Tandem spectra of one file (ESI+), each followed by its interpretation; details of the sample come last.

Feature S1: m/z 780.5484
above 50% of base peak	89.0602 [C4H9O2+] 133.0859
20-50%	85.1017 [C6H13+] 87.0445 [C4H7O2+] 261.2210 [C18H29O+] 305.2470 [C20H33O2+]
5-20%	117.0912 [C6H13O2+] 121.0649 [C8H9O+] 131.0703 [C6H11O3+] 147.0803 [C10H11O+] 149.0960 [C10H13O+] 165.0909 [C10H13O2+] 175.0966 [C8H15O4+] 177.1121 306.2503 780.5461 [C40H78NO13+ (precursor)]
below 5%	90.0634 134.0892 135.0804 163.1116 349.2731 [C22H37O3+] 763.5186 [C40H75O13+ loss of NH3]
-> Likely formula C40H74O13 ([M+NH4]+, ion C40H78NO13+). RT 5.5 min.
Ranked candidates for C40H74O13 [M+NH4]+: CCCCCCCCCCc1ccc(OCCOCCOCCOCCOCCOCCOCCOCCOCCOCCOCCOCCO)cc1 (in silico) (13%); something else (87%)

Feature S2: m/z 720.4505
above 50% of base peak	83.0861 [C6H11+] 89.0602 [C4H9O2+] 101.0601 [C5H9O2+] 111.0443 [C6H7O2+] 129.0547 [C6H9O3+] 147.0651 [C6H11O4+] 211.1327 [C12H19O3+] 229.1432 [C12H21O4+]
20-50%	133.0859 141.0909 [C8H13O2+] 457.2790 [C24H41O8+]
5-20%	87.0446 [C4H7O2+] 101.0964 [C6H13O+] 115.0755 [C6H11O2+] 177.1120 193.1223 [C12H17O2+] 230.1466 329.2319 [C18H33O5+] 339.1800 [C18H27O6+] 357.1904 [C18H29O7+] 439.2684 [C24H39O7+] 458.2826
-> Likely formula C36H62O13 ([M+NH4]+, ion C36H66NO13+). RT 5.2 min.
Ranked candidates for C36H62O13 [M+NH4]+: O=C(O)CCCCC(=O)OCCCCCCOC(=O)CCCCC(=O)OCCCCCCOC(=O)CCCCC(=O)OCCCCCCO (in silico) (12%); something else (88%)

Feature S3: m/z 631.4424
above 50% of base peak	89.0602 133.0860
20-50%	85.1017 [C6H13+] 87.0446 [C4H7O2+] 121.0649 [C8H9O+] 261.2211 [C18H29O+] 305.2471 [C20H33O2+]
5-20%	117.0912 [C6H13O2+] 131.0704 [C6H11O3+] 147.0804 [C10H11O+] 149.0961 [C10H13O+] 165.0909 [C10H13O2+] 177.1122 306.2506
below 5%	83.0861 [C6H11+] 90.0635 101.0600 134.0892 135.0804 163.1118 209.1171 [C12H17O3+] 262.2245
-> The ion is C34H63O10+. RT 5.5 min.

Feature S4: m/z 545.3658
above 50% of base peak	545.3660 [C27H54NaO9+ (precursor)]
5-20%	89.0602 [C4H9O2+] 503.3186 [C24H48NaO9+ loss of C3H6]
below 5%	81.0705 [C6H9+] 83.0861 [C6H11+] 87.0445 [C4H7O2+] 95.0859 [C7H11+] 97.1015 [C7H13+] 101.0601 [C5H9O2+] 107.0857 [C8H11+] 117.0912 [C6H13O2+] 125.0962 [C8H13O+] 131.0704 [C6H11O3+] 133.0860 135.0655 [C5H11O4+] 143.1195 177.1123 189.1118 [C9H17O4+] 504.3221 505.3255
-> Likely formula C27H54O9 ([M+Na]+, ion C27H54NaO9+). Class: Organooxygen compounds. This ion alone may not settle the call. RT 5.1 min.

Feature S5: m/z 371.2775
above 50% of base peak	371.2767 [C19H40NaO5+ (precursor)]
5-20%	81.0704 [C6H9+] 83.0861 [C6H11+] 89.0602 93.0703 [C7H9+] 95.0859 [C7H11+] 107.0705 [C4H11O3+] 107.0858 [C8H11+] 109.1014 [C8H13+] 121.1013 [C9H13+] 133.0859 135.1168 [C10H15+] 153.1273 [C10H17O+] 183.1378 [C11H19O2+] 251.2366 [C17H31O+] 279.2314 353.2683 [C19H38NaO4+ loss of H2O] 354.2715
below 5%	97.1016 [C7H13+] 123.1169 [C9H15+] 169.1586 [C11H21O+] 261.2211 [C18H29O+]
-> Likely formula C19H40O5 ([M+Na]+, ion C19H40NaO5+). Class: Organooxygen compounds. This ion alone may not settle the call. RT 5.3 min.

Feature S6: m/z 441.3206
above 50% of base peak	89.0602 121.0649 [C8H9O+] 133.0860
20-50%	85.1017 [C6H13+] 165.0909 [C10H13O2+] 315.1798 [C16H27O6+]
5-20%	93.0703 [C7H9+] 122.0682 147.0804 [C10H11O+] 166.0943 177.1123 209.1170 [C12H17O3+] 247.2053 [C17H27O+] 291.2314 [C19H31O2+] 316.1834
below 5%	87.0445 [C4H7O2+] 90.0635 91.0546 134.0894 227.1274 248.2090 271.1540
-> The ion is C25H45O6+. Possibly formed in the source. RT 5.5 min.

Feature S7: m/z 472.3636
above 50% of base peak	89.0602 121.0650 [C8H9O+] 133.0860 315.1799 [C16H27O6+]
20-50%	85.1017 [C6H13+] 165.0910 [C10H13O2+]
5-20%	83.0861 [C6H11+] 87.0446 [C4H7O2+] 93.0703 [C7H9+] 95.0860 [C7H11+] 107.0859 [C8H11+] 117.0912 [C6H13O2+] 147.0807 [C10H11O+] 170.1174 [C9H16NO2+] 177.1121 195.1226 [C8H19O5+] 209.1171 [C12H17O3+] 261.2211 305.2476 316.1832 377.3258 [C21H45O5+ loss of C5H5NO] 455.3363 [C26H47O6+ loss of NH3]
-> Likely formula C26H46O6 ([M+NH4]+, ion C26H50NO6+). Class: Benzene and substituted derivatives. RT 5.6 min.
Ranked candidates for C26H46O6 [M+NH4]+: CCCCCCCC(C)(C)c1ccc(OCCOCCOCCOCCOCCO)cc1 (in silico) (7%); CCCCCCCCCCc1ccc(OCCOCCOCCOCCOCCO)cc1 (in silico) (6%); something else (87%)

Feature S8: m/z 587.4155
above 50% of base peak	89.0602 133.0860
20-50%	85.1017 [C6H13+] 87.0446 [C4H7O2+] 121.0650 [C8H9O+] 261.2211 [C18H29O+] 305.2472 [C20H33O2+]
5-20%	101.0601 [C5H9O2+] 117.0912 [C6H13O2+] 131.0704 [C6H11O3+] 134.0893 147.0804 [C10H11O+] 149.0961 [C10H13O+] 165.0910 [C10H13O2+] 177.1122 209.1170 [C12H17O3+] 306.2504
below 5%	90.0635 93.0704 [C7H9+] 135.0805 [C9H11O+] 163.1117 [C11H15O+] 262.2243
-> Likely formula C32H58O9 ([M+H]+, ion C32H59O9+). RT 5.5 min.
Ranked candidates for C32H58O9 [M+H]+: CCCCCCCCCCc1ccc(OCCOCCOCCOCCOCCOCCOCCOCCO)cc1 (in silico) (13%); something else (87%)

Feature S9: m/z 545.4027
above 50% of base peak	545.4025 [C28H58NaO8+ (precursor)]
5-20%	89.0602 133.0860
below 5%	85.1018 [C6H13+] 87.0445 [C4H7O2+] 95.0859 [C7H11+] 101.0601 [C5H9O2+] 115.0757 [C6H11O2+] 117.0912 [C6H13O2+] 121.0649 [C8H9O+] 147.0807 [C10H11O+] 157.1223 [C9H17O2+] 165.0910 [C10H13O2+] 177.1123 209.1175 [C12H17O3+] 247.2052 [C17H27O+] 283.2629 [C18H35O2+] 291.2320 [C19H31O2+] 313.2731 [C19H37O3+] 335.2578 403.2322 [C18H36NaO8+] 529.3740 [C27H54NaO8+ loss of CH4]
-> Likely formula C28H58O8 ([M+Na]+, ion C28H58NaO8+). Class: Organooxygen compounds. This ion alone may not settle the call. RT 5.8 min.

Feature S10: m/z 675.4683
above 50% of base peak	89.0602 [C4H9O2+] 133.0860
20-50%	85.1017 [C6H13+] 87.0446 [C4H7O2+]
5-20%	117.0912 [C6H13O2+] 121.0649 [C8H9O+] 131.0704 [C6H11O3+] 147.0804 [C10H11O+] 149.0961 [C10H13O+] 165.0909 [C10H13O2+] 177.1122 261.2211 [C18H29O+] 305.2472 [C20H33O2+]
below 5%	83.0861 [C6H11+] 90.0635 93.0704 134.0892 135.0805 [C9H11O+] 163.1116 [C11H15O+] 175.0963 262.2245 306.2506
-> Likely formula C36H66O11 ([M+H]+, ion C36H67O11+). RT 5.5 min.
Ranked candidates for C36H66O11 [M+H]+: CCCCCCCCCCc1ccc(OCCOCCOCCOCCOCCOCCOCCOCCOCCOCCO)cc1 (in silico) (12%); CCCCCCCCCCc1ccccc1OCCOCCOCCOCCOCCOCCOCCOCCOCCOCCO (7%); something else (81%)

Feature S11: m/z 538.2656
above 50% of base peak	83.0861 [C6H11+] 128.0707 [C6H10NO2+] 149.0233 [C8H5O3+] 231.1014 [C14H15O3+]
20-50%	89.0602 [C4H9O2+] 101.0601 [C5H9O2+] 111.0444 [C6H7O2+] 167.0338 [C8H7O4+]
5-20%	81.0705 [C6H9+] 100.0761 [C5H10NO+] 101.0965 [C6H13O+] 117.0912 [C6H13O2+] 129.0547 [C6H9O3+] 133.0860 148.0392 [C8H6NO2+] 249.1120 [C14H17O4+] 267.1217 292.1173 [C15H18NO5+] 359.1483 [C20H23O6+] 367.2112 [C20H31O6+] 376.1750 [C20H26NO6+] 477.2478 [C26H37O8+ loss of CH3NO2]
-> Precursor ion composition C27H40NO10+; no structure assigned. RT 5.0 min.

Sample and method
Listed for the study as a whole: Homo sapiens, environmental samples
Acquired on: Orbitrap (Q-Exactive)
Study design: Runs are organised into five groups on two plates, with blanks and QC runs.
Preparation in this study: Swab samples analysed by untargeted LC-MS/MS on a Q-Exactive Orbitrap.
Material: swab
Accession: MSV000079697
